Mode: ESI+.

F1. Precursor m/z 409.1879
> pic 144.0810 / 3
> pic 146.0602 / 21 <C9H8NO+>
> pic 166.0726 / 7
> pic 188.0708 / 100 <C11H10NO2+>
> pic 205.0974 / 28 <C11H13N2O2+>
Interpretation: Ion formula C22H25N4O4+; adduct and structure open. Likely class: Indoles and derivatives. Eluted at 124 s.
Ranked candidates for C11H12N2O2 [2M+H]+: Tryptophan, NC(Cc1c[nH]c2ccccc12)C(=O)O, p=30%; other, p=70%

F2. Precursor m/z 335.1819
> pic 82.0659 / 7 <C5H8N+>
> pic 84.0450 / 3
> pic 84.0815 / 6 <C5H10N+>
> pic 86.0971 / 10 <C5H12N+>
> pic 100.0763 / 40 <C5H10NO+>
> pic 102.0554 / 3
> pic 112.0762 / 12 <C6H10NO+>
> pic 114.0556 / 4
> pic 116.0710 / 3
> pic 128.0710 / 14 <C6H10NO2+>
> pic 130.0501 / 6 <C5H8NO3+>
> pic 130.0865 / 83 <C6H12NO2+>
> pic 132.1022 / 22 <C6H14NO2+>
> pic 146.0814 / 9 <C6H12NO3+ (loss of C8H15NO4)>
> pic 158.0814 / 34 <C7H12NO3+ (loss of C7H15NO4)>
> pic 158.1179 / 5 <C8H16NO2+ (loss of C6H11NO5)>
> pic 169.1332 / 4
> pic 176.0664 / 6
> pic 176.0920 / 100 <C7H14NO4+ (loss of C7H13NO3)>
> pic 213.1602 / 3
> pic 215.1393 / 10 <C10H19N2O3+ (loss of C4H8O4)>
> pic 253.1545 / 5 <C13H21N2O3+ (loss of CH6O4)>
> pic 259.1655 / 40 <C12H23N2O4+ (loss of C2H4O3)>
> pic 271.1081 / 3
> pic 271.1655 / 31 <C13H23N2O4+ (loss of CH2O2 + H2O)>
> pic 281.1486 / 4
> pic 289.1761 / 30 <C13H25N2O5+ (loss of CH2O2)>
> pic 307.0564 / 3
> pic 317.1717 / 15 <C14H25N2O6+ (loss of H2O)>
> pic 335.1808 / 59 <precursor>
Interpretation: Likely formula C14H26N2O7 ([M+H]+, ion C14H27N2O7+). Eluted at 94 s.

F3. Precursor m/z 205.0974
> pic 118.0655 / 10 <C8H8N+ (loss of C3H5NO2)>
> pic 132.0810 / 4 <C9H10N+ (loss of C2H3NO2)>
> pic 144.0810 / 13 <C10H10N+ (loss of CH3NO2)>
> pic 146.0602 / 75 <C9H8NO+ (loss of C2H5NO)>
> pic 159.0918 / 7 <C10H11N2+ (loss of CH2O2)>
> pic 170.0602 / 5 <C11H8NO+ (loss of H2O + NH3)>
> pic 188.0707 / 100 <C11H10NO2+ (loss of NH3)>
> pic 205.0972 / 4 <precursor>
Interpretation: Tryptophan, C11H12N2O2, [M+H]+, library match (level 2). SMILES NC(Cc1c[nH]c2ccccc12)C(=O)O Could also be O=C(O)CNCc1c[nH]c2ccccc12. (Organoheterocyclic compounds / Indoles and derivatives). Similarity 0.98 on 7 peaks. Eluted at 107 s.

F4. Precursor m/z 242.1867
> pic 84.0815 / 14 <C5H10N+ (loss of C7H14N2O2)>
> pic 85.0403 / 4 <C3H5N2O+ (loss of C9H19NO)>
> pic 86.0971 / 8 <C5H12N+ (loss of C7H12N2O2)>
> pic 112.0761 / 5 <C6H10NO+ (loss of C6H14N2O)>
> pic 113.0350 / 6 <C4H5N2O2+ (loss of C8H19N)>
> pic 113.1078 / 5 <C6H13N2+ (loss of C6H11NO2)>
> pic 129.1025 / 5 <C6H13N2O+ (loss of C6H11NO)>
> pic 141.1024 / 16 <C7H13N2O+ (loss of C5H11NO)>
> pic 152.1435 / 3
> pic 169.0974 / 8 <C8H13N2O2+ (loss of C4H11N)>
> pic 197.1651 / 21 <C11H21N2O+ (loss of CH3NO)>
> pic 225.1600 / 100 <C12H21N2O2+ (loss of NH3)>
> pic 242.1865 / 73 <precursor>
Interpretation: Likely formula C12H23N3O2 ([M+H]+, ion C12H24N3O2+). Eluted at 90 s.
Ranked candidates for C12H23N3O2 [M+H]+: 3-(4-aminobutyl)-6-(2-methylpropyl)piperazine-2,5-dione, CC(C)CC1NC(=O)C(CCCCN)NC1=O, p=40%; 3-(4-aminobutyl)-6-[(2S)-butan-2-yl]piperazine-2,5-dione, CCC(C)C1NC(=O)C(CCCCN)NC1=O (in silico), p=10%; other, p=50%

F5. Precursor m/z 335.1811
> pic 82.0658 / 10 <C5H8N+>
> pic 84.0451 / 4
> pic 84.0816 / 11 <C5H10N+>
> pic 86.0971 / 15 <C5H12N+>
> pic 100.0763 / 39 <C5H10NO+>
> pic 102.0554 / 5 <C4H8NO2+>
> pic 112.0761 / 12 <C6H10NO+>
> pic 116.0711 / 14 <C5H10NO2+>
> pic 128.0708 / 9 <C6H10NO2+>
> pic 130.0505 / 8 <C5H8NO3+>
> pic 130.0866 / 90 <C6H12NO2+>
> pic 132.1022 / 20 <C6H14NO2+>
> pic 140.0708 / 5 <C7H10NO2+ (loss of C7H17NO5)>
> pic 142.0867 / 4
> pic 146.0816 / 9 <C6H12NO3+ (loss of C8H15NO4)>
> pic 158.0814 / 46 <C7H12NO3+ (loss of C7H15NO4)>
> pic 158.1178 / 5 <C8H16NO2+ (loss of C6H11NO5)>
> pic 169.1337 / 4
> pic 176.0920 / 100 <C7H14NO4+ (loss of C7H13NO3)>
> pic 186.0768 / 4 <C8H12NO4+ (loss of C6H15NO3)>
> pic 213.1239 / 4 <C10H17N2O3+ (loss of C4H10O4)>
> pic 215.1397 / 6 <C10H19N2O3+ (loss of C4H8O4)>
> pic 227.1391 / 3
> pic 243.0543 / 5
> pic 253.1550 / 5 <C13H21N2O3+ (loss of CH6O4)>
> pic 259.1655 / 28 <C12H23N2O4+ (loss of C2H4O3)>
> pic 261.0649 / 7
> pic 271.1078 / 4
> pic 271.1653 / 24 <C13H23N2O4+ (loss of CH2O2 + H2O)>
> pic 289.1181 / 14
> pic 289.1752 / 17 <C13H25N2O5+ (loss of CH2O2)>
> pic 299.1608 / 4
> pic 317.1165 / 5
> pic 317.1716 / 21 <C14H25N2O6+ (loss of H2O)>
> pic 335.1804 / 68 <precursor>
Interpretation: Likely formula C14H26N2O7 ([M+H]+, ion C14H27N2O7+). Likely class: Carboxylic acids and derivatives. Eluted at 122 s.

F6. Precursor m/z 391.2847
> pic 84.0816 / 4
> pic 86.0971 / 4
> pic 145.1011 / 4 <C11H13+>
> pic 149.0236 / 100 <C8H5O3+>
> pic 159.1173 / 4 <C12H15+>
> pic 167.0341 / 11 <C8H7O4+>
> pic 307.1653 / 4
> pic 309.2575 / 10 <C23H33+ (loss of CH6O4)>
> pic 337.2531 / 6 <C24H33O+ (loss of 3 H2O)>
> pic 355.1917 / 6
> pic 355.2634 / 18 <C24H35O2+ (loss of 2 H2O)>
> pic 373.2731 / 8 <C24H37O3+ (loss of H2O)>
Interpretation: Tentative: 12-Ketolithocholic acid (C24H38O4, [M+H]+), C1CC(C(C)CCC(=O)O)C2(C)C(=O)CC3C(CCC4CC(O)CCC43C)C12, or a close isomer. Belongs to Lipids and lipid-like molecules / Steroids and steroid derivatives. Eluted at 104 s.

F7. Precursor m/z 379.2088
> pic 81.0343 / 4
> pic 83.0499 / 9 <C5H7O+>
> pic 84.0451 / 3
> pic 84.0814 / 8 <C5H10N+>
> pic 86.0971 / 9 <C5H12N+>
> pic 101.0603 / 45 <C5H9O2+>
> pic 105.0703 / 3
> pic 120.0812 / 6 <C8H10N+>
> pic 128.0710 / 4
> pic 130.0504 / 3
> pic 130.0866 / 3
> pic 132.1022 / 18 <C6H14NO2+>
> pic 138.0916 / 8 <C8H12NO+>
> pic 146.0818 / 3
> pic 156.1021 / 16 <C8H14NO2+>
> pic 164.9962 / 4
> pic 172.0973 / 3
> pic 176.0666 / 10
> pic 184.0970 / 9 <C9H14NO3+ (loss of C7H17NO5)>
> pic 187.1443 / 19 <C9H19N2O2+ (loss of C7H12O6)>
> pic 190.1081 / 5 <C8H16NO4+ (loss of C8H15NO4)>
> pic 202.1078 / 8 <C9H16NO4+ (loss of C7H15NO4)>
> pic 215.1393 / 15 <C10H19N2O3+ (loss of C6H12O5)>
> pic 220.1183 / 85 <C9H18NO5+ (loss of C7H13NO3)>
> pic 233.1499 / 100 <C10H21N2O4+ (loss of C6H10O4)>
> pic 317.1091 / 3
> pic 361.2001 / 13
> pic 379.2064 / 88 <precursor>
Interpretation: Likely formula C16H30N2O8 ([M+H]+, ion C16H31N2O8+). Likely class: Carboxylic acids and derivatives. Eluted at 108 s.

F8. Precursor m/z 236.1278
> pic 84.0814 / 3
> pic 91.0548 / 4
> pic 105.0704 / 4
> pic 119.0734 / 16 <C8H9N+•>
> pic 120.0812 / 3
> pic 132.0810 / 5 <C9H10N+ (loss of C4H8O3)>
> pic 172.1123 / 10 <C12H14N+ (loss of CH2O2 + H2O)>
> pic 177.1025 / 7
> pic 190.0869 / 8 <C11H12NO2+ (loss of C2H6O)>
> pic 190.1229 / 100 <C12H16NO+ (loss of CH2O2)>
> pic 236.1284 / 28 <precursor>
Interpretation: Ion formula C13H18NO3+; adduct and structure open. Likely class: Carboxylic acids and derivatives. Eluted at 122 s.

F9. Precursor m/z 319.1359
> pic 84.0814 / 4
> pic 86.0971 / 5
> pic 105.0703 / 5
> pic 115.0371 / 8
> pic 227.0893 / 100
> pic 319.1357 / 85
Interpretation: Not annotated. Eluted at 86 s.

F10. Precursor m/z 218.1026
> pic 84.0451 / 39 <C4H6NO+ (loss of C5H10O4)>
> pic 102.0555 / 25 <C4H8NO2+ (loss of C5H8O3)>
> pic 130.0502 / 100 <C5H8NO3+ (loss of C4H8O2)>
> pic 148.0607 / 59 <C5H10NO4+ (loss of C4H6O)>
> pic 200.0930 / 3
> pic 218.1030 / 7 <precursor>
Interpretation: Ion formula C9H16NO5+; adduct and structure open. Eluted at 87 s.

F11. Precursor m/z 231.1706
> pic 83.0611 / 13 <C4H7N2+ (loss of C7H16O3)>
> pic 84.0451 / 21 <C4H6NO+ (loss of C7H17NO2)>
> pic 84.0814 / 42 <C5H10N+ (loss of C6H13NO3)>
> pic 85.0654 / 8 <C5H9O+ (loss of C6H14N2O2)>
> pic 86.0971 / 56 <C5H12N+ (loss of C6H11NO3)>
> pic 101.0715 / 7 <C4H9N2O+ (loss of C7H14O2)>
> pic 102.0919 / 12 <C5H12NO+ (loss of C6H11NO2)>
> pic 114.0918 / 5 <C6H12NO+ (loss of C5H11NO2)>
> pic 129.0661 / 39 <C5H9N2O2+ (loss of C6H14O)>
> pic 130.0501 / 100 <C5H8NO3+ (loss of C6H15N)>
> pic 130.0864 / 11 <C6H12NO2+ (loss of C5H11NO)>
> pic 132.1021 / 33 <C6H14NO2+ (loss of C5H9NO)>
> pic 147.0766 / 48 <C5H11N2O3+ (loss of C6H12)>
> pic 147.1128 / 3
> pic 168.1384 / 24 <C10H18NO+ (loss of CH5NO2)>
> pic 185.1651 / 16 <C10H21N2O+ (loss of CH2O2)>
> pic 187.1232 / 11
> pic 214.1085 / 4
> pic 214.1803 / 11
> pic 231.1704 / 35 <precursor>
Interpretation: Likely formula C11H22N2O3 ([M+H]+, ion C11H23N2O3+). Likely class: Carboxylic acids and derivatives. Eluted at 100 s.
Ranked candidates for C11H22N2O3 [M+H]+: 2-(5-aminopentanoylamino)-4-methylpentanoic acid, CC(C)CC(NC(=O)CCCCN)C(=O)O, p=11%; other, p=89%

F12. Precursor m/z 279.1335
> pic 84.0815 / 7 <C5H10N+ (loss of C9H9NO4)>
> pic 91.0548 / 7 <C7H7+ (loss of C7H12N2O4)>
> pic 114.0554 / 5 <C5H8NO2+ (loss of C9H11NO2)>
> pic 116.0711 / 100 <C5H10NO2+ (loss of C9H9NO2)>
> pic 119.0497 / 7 <C8H7O+ (loss of C6H12N2O3)>
> pic 136.0760 / 97 <C8H10NO+ (loss of C6H9NO3)>
> pic 147.0442 / 4 <C9H7O2+ (loss of C5H12N2O2)>
> pic 150.1283 / 5
> pic 188.0708 / 4
> pic 219.0573 / 7
> pic 220.0603 / 5
> pic 262.1080 / 4 <C14H16NO4+ (loss of NH3)>
> pic 279.1323 / 83 <precursor>
Interpretation: Tentative: tyrosyl-proline (C14H18N2O4, [M+H]+), NC(Cc1ccc(O)cc1)C(=O)N1CCCC1C(=O)O, or a close isomer. Belongs to Organic acids and derivatives / Carboxylic acids and derivatives. Eluted at 109 s.

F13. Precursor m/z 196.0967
> pic 79.0549 / 2 <C6H7+ (loss of C4H7NO3)>
> pic 80.0503 / 3 <C5H6N+ (loss of C5H8O3)>
> pic 84.0815 / 2 <C5H10N+ (loss of C5H4O3)>
> pic 94.0658 / 6 <C6H8N+ (loss of C4H6O3)>
> pic 95.0497 / 8 <C6H7O+ (loss of C4H7NO2)>
> pic 96.0450 / 2 <C5H6NO+ (loss of C5H8O2)>
> pic 96.0816 / 3 <C6H10N+ (loss of C4H4O3)>
> pic 98.0606 / 3 <C5H8NO+ (loss of C5H6O2)>
> pic 106.0655 / 5 <C7H8N+ (loss of C3H6O3)>
> pic 110.0609 / 2 <C6H8NO+ (loss of C4H6O2)>
> pic 113.9641 / 3
> pic 122.0605 / 17 <C7H8NO+ (loss of C3H6O2)>
> pic 124.0760 / 8 <C7H10NO+ (loss of C3H4O2)>
> pic 126.0553 / 2 <C6H8NO2+ (loss of C4H6O)>
> pic 131.9747 / 2
> pic 136.0755 / 4 <C8H10NO+ (loss of C2H4O2)>
> pic 137.0603 / 8 <C8H9O2+ (loss of C2H5NO)>
> pic 137.1078 / 2
> pic 139.0699 / 3
> pic 140.0710 / 2 <C7H10NO2+ (loss of C3H4O)>
> pic 143.0536 / 2
> pic 150.0550 / 19 <C8H8NO2+ (loss of C2H6O)>
> pic 150.0916 / 18 <C9H12NO+ (loss of CH2O2)>
> pic 150.1285 / 3
> pic 151.0756 / 3 <C9H11O2+ (loss of CH3NO)>
> pic 151.0875 / 4
> pic 154.0591 / 3
> pic 154.0871 / 3 <C8H12NO2+ (loss of C2H2O)>
> pic 168.0657 / 22 <C8H10NO3+ (loss of C2H4)>
> pic 168.1021 / 5 <C9H14NO2+ (loss of CO)>
> pic 178.0486 / 6
> pic 178.0860 / 14 <C10H12NO2+ (loss of H2O)>
> pic 178.1233 / 3
> pic 179.0695 / 15
> pic 179.0831 / 4
> pic 196.0972 / 100 <precursor>
Interpretation: Ion formula C10H14NO3+; adduct and structure open. Eluted at 117 s.

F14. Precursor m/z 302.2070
> pic 84.0815 / 10 <C5H10N+>
> pic 86.0971 / 100 <C5H12N+>
> pic 102.0919 / 5 <C5H12NO+>
> pic 116.0709 / 13 <C5H10NO2+ (loss of C9H18N2O2)>
> pic 128.1075 / 6 <C7H14NO+ (loss of C7H14N2O3)>
> pic 129.1027 / 4 <C6H13N2O+ (loss of C8H15NO3)>
> pic 130.0867 / 6 <C6H12NO2+ (loss of C8H16N2O2)>
> pic 130.0977 / 4 <C5H12N3O+ (loss of C9H16O3)>
> pic 147.1126 / 6 <C6H15N2O2+ (loss of C8H13NO2)>
> pic 155.0428 / 10
> pic 158.0438 / 6
> pic 159.1128 / 6 <C7H15N2O2+ (loss of C7H13NO2)>
> pic 166.0863 / 3
> pic 167.0428 / 5
> pic 185.1651 / 77 <C10H21N2O+ (loss of C4H7NO3)>
> pic 189.1238 / 5 <C8H17N2O3+ (loss of C6H11NO)>
> pic 203.1387 / 7 <C9H19N2O3+ (loss of C5H9NO)>
> pic 213.1600 / 27 <C11H21N2O2+ (loss of C3H7NO2)>
> pic 216.1025 / 7
> pic 243.1136 / 3
> pic 257.1646 / 3
Interpretation: Likely formula C14H27N3O4 ([M+H]+, ion C14H28N3O4+). Eluted at 102 s.
Ranked candidates for C14H27N3O4 [M+H]+: Ile-Val-Ala, CCC(C)C(N)C(=O)NC(C(=O)NC(C)C(=O)O)C(C)C, p=6%; Leu-Val-Ala, CC(C)CC(N)C(=O)NC(C(=O)NC(C)C(=O)O)C(C)C, p=4%; other, p=90%

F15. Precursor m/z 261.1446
> pic 84.0451 / 30 <C4H6NO+ (loss of C7H15NO4)>
> pic 84.0815 / 15
> pic 86.0971 / 100 <C5H12N+ (loss of C6H9NO5)>
> pic 102.0555 / 6 <C4H8NO2+ (loss of C7H13NO3)>
> pic 130.0502 / 16 <C5H8NO3+ (loss of C6H13NO2)>
> pic 130.0865 / 8
> pic 132.1022 / 64 <C6H14NO2+ (loss of C5H7NO3)>
> pic 169.1339 / 4
> pic 170.1178 / 4 <C9H16NO2+ (loss of C2H5NO3)>
> pic 198.1128 / 20 <C10H16NO3+ (loss of CH5NO2)>
> pic 215.1391 / 6
> pic 244.1181 / 14 <C11H18NO5+ (loss of NH3)>
> pic 261.1447 / 15 <precursor>
Interpretation: Neutral formula C11H20N2O5 ([M+H]+); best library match gamma-Glutamylleucine, SMILES C(C)(C)CC(NC(=O)CCC(N)C(=O)O)C(=O)O. A positional isomer or stereoisomer could give the same spectrum. Class: Carboxylic acids and derivatives. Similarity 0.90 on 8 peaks. Eluted at 111 s.

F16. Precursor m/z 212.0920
> pic 84.0816 / 4 <C5H10N+ (loss of C5H4O4)>
> pic 98.0607 / 3
> pic 114.0555 / 6 <C5H8NO2+ (loss of C5H6O2)>
> pic 116.0710 / 4
> pic 120.0812 / 4
> pic 138.0915 / 6 <C8H12NO+ (loss of C2H2O3)>
> pic 152.0710 / 11 <C8H10NO2+ (loss of C2H4O2)>
> pic 166.0501 / 4 <C8H8NO3+ (loss of C2H6O)>
> pic 166.0863 / 13 <C9H12NO2+ (loss of CH2O2)>
> pic 184.0971 / 100 <C9H14NO3+ (loss of CO)>
> pic 189.0436 / 7
> pic 194.0816 / 15 <C10H12NO3+ (loss of H2O)>
> pic 195.0769 / 6
> pic 212.0917 / 81 <precursor>
Interpretation: Likely formula C10H13NO4 ([M+H]+, ion C10H14NO4+). Eluted at 98 s.

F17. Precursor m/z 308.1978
> pic 84.0815 / 6 <C5H10N+>
> pic 85.0655 / 1 <C5H9O+>
> pic 86.0970 / 3 <C5H12N+>
> pic 102.0919 / 1 <C5H12NO+>
> pic 111.0445 / 1 <C6H7O2+ (loss of C10H19N3O)>
> pic 120.0811 / 1 <C8H10N+ (loss of C8H16N2O3)>
> pic 126.0915 / 1 <C7H12NO+ (loss of C9H14N2O2)>
> pic 130.0864 / 3 <C6H12NO2+ (loss of C10H14N2O)>
> pic 137.1075 / 14 <C8H13N2+ (loss of C8H13NO3)>
> pic 138.0531 / 2
> pic 161.1080 / 1 <C10H13N2+ (loss of C6H13NO3)>
> pic 162.0540 / 1
> pic 195.1133 / 1 <C10H15N2O2+ (loss of C6H11NO)>
> pic 197.0529 / 1
> pic 211.1061 / 2
> pic 219.9698 / 2
> pic 220.0052 / 1
> pic 220.1811 / 2 <C13H22N3+ (loss of C3H4O3)>
> pic 221.1648 / 4 <C13H21N2O+ (loss of C3H5NO2)>
> pic 222.1970 / 1 <C13H24N3+ (loss of C3H2O3)>
> pic 236.0010 / 1
> pic 237.9798 / 1
> pic 241.0862 / 1
> pic 248.1033 / 3
> pic 261.9801 / 1
> pic 262.1921 / 2 <C15H24N3O+ (loss of CH2O2)>
> pic 264.2072 / 11 <C15H26N3O+ (loss of CO2)>
> pic 266.1865 / 8 <C14H24N3O2+ (loss of C2H2O)>
> pic 267.0661 / 1
> pic 280.0156 / 1
> pic 285.0769 / 2
> pic 290.0654 / 1
> pic 290.1107 / 2
> pic 290.1572 / 1
> pic 290.1866 / 2 <C16H24N3O2+ (loss of H2O)>
> pic 308.1968 / 100 <precursor>
Interpretation: Likely formula C16H25N3O3 ([M+H]+, ion C16H26N3O3+). Likely class: Carboxylic acids and derivatives. Eluted at 89 s.
Ranked candidates for C16H25N3O3 [M+H]+: CC(=O)NC(CCCCNCCCc1cccnc1)C(=O)O (in silico), p=15%; CC(=O)NC(CCCCN=c1cc(C)n(C)c(C)c1)C(=O)O (in silico), p=3%; other, p=82%

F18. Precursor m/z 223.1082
> pic 120.0811 / 100 <C8H10N+ phenylalanine immonium>
> pic 166.0864 / 59 <C9H12NO2+ from *NC(Cc1ccccc1)C(=O)O>
> pic 177.1024 / 21 <C10H13N2O+ (loss of CH2O2)>
> pic 182.0789 / 4
> pic 195.0001 / 4
> pic 223.1085 / 4 <precursor>
Interpretation: Putatively Glycyl-L-phenylalanine (C11H14N2O3, [M+H]+): NCC(=O)NC(Cc1ccccc1)C(=O)O. Belongs to Carboxylic acids and derivatives. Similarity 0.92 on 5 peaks. Eluted at 113 s.

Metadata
Organism: Mus musculus
Acquired on: Q Exactive
Study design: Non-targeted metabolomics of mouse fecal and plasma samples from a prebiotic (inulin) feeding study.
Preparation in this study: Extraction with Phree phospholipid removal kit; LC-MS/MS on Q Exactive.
Treatment: inulin prebiotic
Material: feces
Extract: Phree phospholipid removal kit
Title: Plasma and Fecal Samples
